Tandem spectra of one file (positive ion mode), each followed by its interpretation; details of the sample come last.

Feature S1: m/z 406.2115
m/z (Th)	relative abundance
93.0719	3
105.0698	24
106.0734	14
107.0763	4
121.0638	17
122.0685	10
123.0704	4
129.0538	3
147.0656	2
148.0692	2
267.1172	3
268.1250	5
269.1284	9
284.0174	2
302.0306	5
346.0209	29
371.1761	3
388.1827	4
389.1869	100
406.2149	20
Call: Formula only (level 4): C24H27N3O3, [M+H]+. Observed at 0.6 min.
Assigned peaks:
105.0698 C8H9+
121.0638 C6H7N3+•
269.1284 C16H17N2O2+
389.1869 C24H25N2O3+
406.2149 C24H28N3O3+ (precursor)

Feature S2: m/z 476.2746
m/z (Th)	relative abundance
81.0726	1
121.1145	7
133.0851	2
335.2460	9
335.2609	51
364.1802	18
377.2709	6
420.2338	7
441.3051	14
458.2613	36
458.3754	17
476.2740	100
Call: [M+H]+ of LPE 18:3, C23H42NO7P (rule-based lipid annotation). Double-bond position and branching are not determined. Observed at 1.2 min.
Assigned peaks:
335.2460 C20H33NO3+•
364.1802 C20H29O4P+•
377.2709 C23H37O4+
476.2740 C23H43NO7P+ (precursor)

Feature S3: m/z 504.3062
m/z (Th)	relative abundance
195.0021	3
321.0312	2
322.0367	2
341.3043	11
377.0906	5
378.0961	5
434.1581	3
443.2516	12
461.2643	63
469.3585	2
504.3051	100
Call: C23H48NO7P, seen as [M+Na]+: LPE 18:0. Class: lysophosphatidylethanolamine. Observed at 2.6 min.
Assigned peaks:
341.3043 C21H41O3+
461.2643 C21H43NaO7P+
504.3051 C23H48NNaO7P+ (precursor)

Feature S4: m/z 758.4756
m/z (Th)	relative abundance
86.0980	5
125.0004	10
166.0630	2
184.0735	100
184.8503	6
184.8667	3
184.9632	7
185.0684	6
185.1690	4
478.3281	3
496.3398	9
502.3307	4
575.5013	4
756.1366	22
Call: Level 4: C43H69NO8P+. Observed at 6.6 min.
Assigned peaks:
125.0004 C2H6O4P+
184.0735 C5H15NO4P+
496.3398 C24H51NO7P+

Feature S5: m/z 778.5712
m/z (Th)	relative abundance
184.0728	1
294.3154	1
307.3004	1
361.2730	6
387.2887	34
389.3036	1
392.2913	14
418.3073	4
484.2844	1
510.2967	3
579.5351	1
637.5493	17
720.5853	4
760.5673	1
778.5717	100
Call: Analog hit: PE O-38:6 | [M+H]+ | delta +28.0313 | +C2H4. Ion C45H81NO7P+, neutral C45H80NO7P. The link is tentative. Observed at 7.5 min.
Assigned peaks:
294.3154 C20H40N+
307.3004 C21H39O+
361.2730 C23H37O3+
387.2887 C25H39O3+
392.2913 C24H40O4+•
418.3073 C22H45NO4P+
510.2967 C27H45NO6P+
778.5717 C45H81NO7P+ (precursor)

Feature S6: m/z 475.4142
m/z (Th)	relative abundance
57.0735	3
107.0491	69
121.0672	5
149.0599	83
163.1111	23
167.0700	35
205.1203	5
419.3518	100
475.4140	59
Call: The ion is C31H55O3+. Class: Fatty Acyls. Estimated probability 1.00. Observed at 8.3 min.
Assigned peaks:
107.0491 C7H7O+
149.0599 C9H9O2+
167.0700 C9H11O3+
419.3518 C27H47O3+
475.4140 C31H55O3+ (precursor)

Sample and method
Sample origin: Homo sapiens
Sample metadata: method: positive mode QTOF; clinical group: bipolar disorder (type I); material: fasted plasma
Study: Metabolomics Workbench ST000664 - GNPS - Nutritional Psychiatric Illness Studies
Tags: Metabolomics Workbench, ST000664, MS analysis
